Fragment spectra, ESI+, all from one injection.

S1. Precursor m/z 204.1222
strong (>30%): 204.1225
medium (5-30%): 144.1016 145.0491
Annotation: The ion is C9H18NO4+. Elutes at 0.5 min.
Peak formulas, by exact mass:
  204.1225: C9H18NO4+ precursor
  145.0491: C6H9O4+
  144.1016: C7H14NO2+

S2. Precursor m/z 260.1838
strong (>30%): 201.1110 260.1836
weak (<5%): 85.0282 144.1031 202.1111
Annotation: The ion is C13H26NO4+. Elutes at 3.7 min.
Peak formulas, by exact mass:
  260.1836: C13H26NO4+ precursor
  201.1110: C10H17O4+
  144.1031: C7H14NO2+
  85.0282: C4H5O2+

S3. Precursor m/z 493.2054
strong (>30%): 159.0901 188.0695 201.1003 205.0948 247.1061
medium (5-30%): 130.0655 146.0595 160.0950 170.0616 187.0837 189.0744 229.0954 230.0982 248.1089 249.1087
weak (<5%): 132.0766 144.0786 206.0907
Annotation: The ion is C26H29N4O6+. Likely class: Carboxylic acids and derivatives. Elutes at 3.9 min.
Peak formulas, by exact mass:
  206.0907: C10H12N3O2+
  188.0695: C11H10NO2+
  170.0616: C11H8NO+
  159.0901: C10H11N2+
  146.0595: C9H8NO+
  132.0766: C4H10N3O2+
  130.0655: C9H8N+

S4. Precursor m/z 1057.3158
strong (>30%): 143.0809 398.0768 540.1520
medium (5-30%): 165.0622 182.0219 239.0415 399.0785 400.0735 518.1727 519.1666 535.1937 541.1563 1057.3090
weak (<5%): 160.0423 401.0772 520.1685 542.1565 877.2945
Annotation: The ion is C46H54N10NaO14S2+. Likely class: Carboxylic acids and derivatives. Elutes at 4.9 min.
Peak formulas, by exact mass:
  1057.3090: C46H54N10NaO14S2+ precursor
  143.0809: C6H11N2O2+

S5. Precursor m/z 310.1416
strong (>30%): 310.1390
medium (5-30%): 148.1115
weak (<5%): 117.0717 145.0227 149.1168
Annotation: Best structure, with high confidence: Fluoxetine, CNCCC(Oc1ccc(C(F)(F)F)cc1)c1ccccc1 (C17H18F3NO, [M+H]+). Elutes at 5.6 min.
Peak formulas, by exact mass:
  310.1390: C17H19F3NO+ precursor
  117.0717: C6H10FO+
Structure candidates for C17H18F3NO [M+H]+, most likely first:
  Fluoxetine, CNCCC(Oc1ccc(C(F)(F)F)cc1)c1ccccc1: 91%
  other: 9%

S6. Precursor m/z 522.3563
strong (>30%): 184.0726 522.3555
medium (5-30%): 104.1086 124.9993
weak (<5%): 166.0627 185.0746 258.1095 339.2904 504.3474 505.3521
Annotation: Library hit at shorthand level: LPC 18:1 | C26H52NO7P | [M+H]+. Elutes at 7.9 min.
Peak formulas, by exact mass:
  522.3555: C26H53NO7P+ precursor
  504.3474: C26H51NO6P+
  339.2904: C21H39O3+
  166.0627: C5H13NO3P+
  104.1086: C5H14NO+

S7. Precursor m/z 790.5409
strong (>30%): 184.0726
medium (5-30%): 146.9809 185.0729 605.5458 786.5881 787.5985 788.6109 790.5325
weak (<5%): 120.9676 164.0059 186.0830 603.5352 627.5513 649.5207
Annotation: Ion formula probably C45H77NO8P+. Elutes at 10.0 min.
Peak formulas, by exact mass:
  790.5325: C45H77NO8P+ precursor
  120.9676: C2H2O4P+

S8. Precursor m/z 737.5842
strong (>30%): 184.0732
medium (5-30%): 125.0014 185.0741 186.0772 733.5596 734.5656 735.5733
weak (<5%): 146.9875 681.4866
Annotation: The ion is C39H82N2O8P+. Elutes at 10.5 min.

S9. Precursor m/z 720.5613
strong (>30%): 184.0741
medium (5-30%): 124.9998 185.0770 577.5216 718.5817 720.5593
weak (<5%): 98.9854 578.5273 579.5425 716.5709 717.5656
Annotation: Lipid PC 31:0 (C39H78NO8P, [M+H]+); chains and positions are not fixed. Elutes at 11.0 min.
Peak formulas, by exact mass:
  720.5593: C39H79NO8P+ precursor
  577.5216: C37H69O4+

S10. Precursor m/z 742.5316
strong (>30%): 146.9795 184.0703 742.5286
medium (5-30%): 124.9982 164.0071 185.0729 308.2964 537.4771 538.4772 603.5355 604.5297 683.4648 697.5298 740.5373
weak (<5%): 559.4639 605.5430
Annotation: The ion is C39H78NNaO8P+. Another ion of the same compound would help confirm this. Elutes at 11.2 min.
Peak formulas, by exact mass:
  742.5286: C39H78NNaO8P+ precursor
  683.4648: C36H69NaO8P+
  603.5355: C37H72NaO4+
  308.2964: C20H38NO+
  164.0071: C2H8NNaO4P+

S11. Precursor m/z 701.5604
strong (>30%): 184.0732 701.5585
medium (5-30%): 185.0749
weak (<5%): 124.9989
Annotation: Ion C39H78N2O6P+, likely [M+H]+ of C39H77N2O6P; structure open. Elutes at 11.4 min.

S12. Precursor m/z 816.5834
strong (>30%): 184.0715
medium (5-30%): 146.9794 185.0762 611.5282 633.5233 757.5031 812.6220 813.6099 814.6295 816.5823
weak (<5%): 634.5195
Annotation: The ion is C46H84NNaO7P+. Another ion of the same compound would help confirm this. Elutes at 11.5 min.

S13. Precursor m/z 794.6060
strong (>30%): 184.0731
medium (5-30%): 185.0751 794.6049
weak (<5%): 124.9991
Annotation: Ion C46H85NO7P+, likely [M+H]+ of C46H84NO7P; structure open. Elutes at 11.6 min.

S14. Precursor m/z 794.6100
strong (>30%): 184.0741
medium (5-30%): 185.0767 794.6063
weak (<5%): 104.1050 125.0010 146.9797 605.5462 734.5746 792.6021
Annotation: Ion C46H85NO7P+, likely [M+H]+ of C46H84NO7P; structure open. Elutes at 12.2 min.

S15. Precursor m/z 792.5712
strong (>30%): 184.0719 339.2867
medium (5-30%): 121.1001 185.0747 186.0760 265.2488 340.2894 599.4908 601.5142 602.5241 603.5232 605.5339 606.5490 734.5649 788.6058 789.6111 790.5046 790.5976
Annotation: The ion is C42H83NO10P+. Elutes at 12.8 min.
Peak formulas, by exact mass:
  734.5649: C40H81NO8P+
  605.5339: C35H73O7+
  602.5241: C35H73NO4P+
  339.2867: C21H39O3+
  121.1001: C9H13+

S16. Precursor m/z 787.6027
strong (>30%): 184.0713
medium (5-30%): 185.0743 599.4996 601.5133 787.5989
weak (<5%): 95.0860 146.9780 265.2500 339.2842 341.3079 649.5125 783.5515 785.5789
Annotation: Not annotated. Elutes at 13.0 min.

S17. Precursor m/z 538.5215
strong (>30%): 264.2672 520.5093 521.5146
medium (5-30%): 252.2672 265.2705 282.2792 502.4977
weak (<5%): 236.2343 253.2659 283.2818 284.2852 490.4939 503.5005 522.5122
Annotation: [M+H]+ of Cer 18:1;O2/16:0, C34H67NO3; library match, given at the level the spectrum supports. Elutes at 14.0 min.
Peak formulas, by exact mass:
  520.5093: C34H66NO2+
  502.4977: C34H64NO+
  490.4939: C33H64NO+
  282.2792: C18H36NO+
  264.2672: C18H34N+
  252.2672: C17H34N+

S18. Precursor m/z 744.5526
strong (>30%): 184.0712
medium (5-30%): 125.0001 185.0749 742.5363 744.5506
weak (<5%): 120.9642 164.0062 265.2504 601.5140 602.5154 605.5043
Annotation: The ion is C41H79NO8P+. Elutes at 16.1 min.

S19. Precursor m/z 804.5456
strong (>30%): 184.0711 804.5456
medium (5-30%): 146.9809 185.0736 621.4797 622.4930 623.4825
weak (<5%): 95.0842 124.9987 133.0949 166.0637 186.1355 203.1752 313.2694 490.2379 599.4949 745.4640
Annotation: The ion is C44H80NNaO8P+. Likely class: Glycerophospholipids. Elutes at 16.2 min.
Peak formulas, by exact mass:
  804.5456: C44H80NNaO8P+ precursor
  146.9809: C2H5NaO4P+

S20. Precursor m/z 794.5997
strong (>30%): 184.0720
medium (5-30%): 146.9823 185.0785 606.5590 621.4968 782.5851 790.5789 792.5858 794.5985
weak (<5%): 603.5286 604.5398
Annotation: The ion is C44H86NNaO7P+. Another ion of the same compound would help confirm this. Elutes at 16.4 min.

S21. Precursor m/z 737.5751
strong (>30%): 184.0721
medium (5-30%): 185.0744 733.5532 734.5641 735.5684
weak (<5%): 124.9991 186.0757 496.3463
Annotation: The ion is C39H82N2O8P+. Elutes at 16.6 min.

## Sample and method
Organism or sample type: Homo sapiens
Acquired on: maXis
Material: lung tissue
Clinical group: cystic fibrosis
Extract: ethyl acetate:methanol:water 2:2:1
Study: Cystic Fibrosis Human lung tissue
Repository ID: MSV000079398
